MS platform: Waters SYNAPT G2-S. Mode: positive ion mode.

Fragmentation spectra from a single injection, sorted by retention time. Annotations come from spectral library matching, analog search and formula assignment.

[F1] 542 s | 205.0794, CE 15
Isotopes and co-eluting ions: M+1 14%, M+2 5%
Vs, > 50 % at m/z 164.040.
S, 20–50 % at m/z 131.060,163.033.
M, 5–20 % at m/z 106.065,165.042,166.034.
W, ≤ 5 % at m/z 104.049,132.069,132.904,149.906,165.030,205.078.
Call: C11H13N2S+; most likely C11H12N2S as [M+H]+. No structure assigned. Estimated probability 0.98.
Chance of each structure for C11H12N2S [M+H]+: 0.25 6-methyl-2-prop-2-enylsulfanyl-1H-benzimidazole, C=CCSc1nc2ccc(C)cc2[nH]1; 0.04 4-methyl-2-prop-2-enylsulfanyl-1H-benzimidazole, C=CCSc1nc2c(C)cccc2[nH]1; 0.71 not listed

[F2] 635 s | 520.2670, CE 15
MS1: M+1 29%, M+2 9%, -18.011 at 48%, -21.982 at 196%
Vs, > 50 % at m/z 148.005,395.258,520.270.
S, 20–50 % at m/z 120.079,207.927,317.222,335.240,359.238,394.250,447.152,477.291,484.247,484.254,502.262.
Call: C26H43NNaO6S+; most likely C26H43NO6S as [M+Na]+. No structure assigned. Class: Steroids and steroid derivatives. Estimated probability 0.91.

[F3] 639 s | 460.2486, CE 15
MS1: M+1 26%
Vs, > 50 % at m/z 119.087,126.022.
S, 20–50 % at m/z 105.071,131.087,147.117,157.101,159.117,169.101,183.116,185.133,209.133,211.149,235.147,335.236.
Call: Tentative composition C26H38NO4S+. This ion alone may not settle the call. Estimated probability 0.89.

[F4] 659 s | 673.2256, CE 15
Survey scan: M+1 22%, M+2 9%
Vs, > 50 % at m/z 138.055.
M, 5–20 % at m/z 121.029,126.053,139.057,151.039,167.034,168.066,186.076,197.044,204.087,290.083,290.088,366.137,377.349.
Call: Main product ions: 290.088 C11H16NO8+, 204.087 C8H14NO5+, 186.076 C8H12NO4+, 168.066 C8H10NO3+, 138.055 C7H8NO2+, 121.029 C7H5O2+. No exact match. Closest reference: 3'-SLN, CC(=O)NC1C(O)OC(CO)C(OC2OC(CO)C(O)C(OC3(C(=O)O)CC(O)C(NC(C)=O)C(C(O)C(O)CO)O3)C2O)C1O ([M+H-H2O]+ 657.2349), shifted by +15.9949 (+O). (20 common, 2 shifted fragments) That gives C25H41N2O19+. The formula is firmer than the structure.

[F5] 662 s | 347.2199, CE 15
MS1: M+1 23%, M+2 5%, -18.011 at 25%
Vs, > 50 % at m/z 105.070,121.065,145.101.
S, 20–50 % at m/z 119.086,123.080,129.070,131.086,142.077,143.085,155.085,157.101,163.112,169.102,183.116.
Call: [M+H]+ of C21H30O4. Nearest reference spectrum Corticosterone, C1C(O)C2C(CCC3=CC(=O)CCC32C)C2CCC(C(=O)CO)C12C; the fit is partial, so an isomer is as likely. (Lipids and lipid-like molecules / Steroids and steroid derivatives)
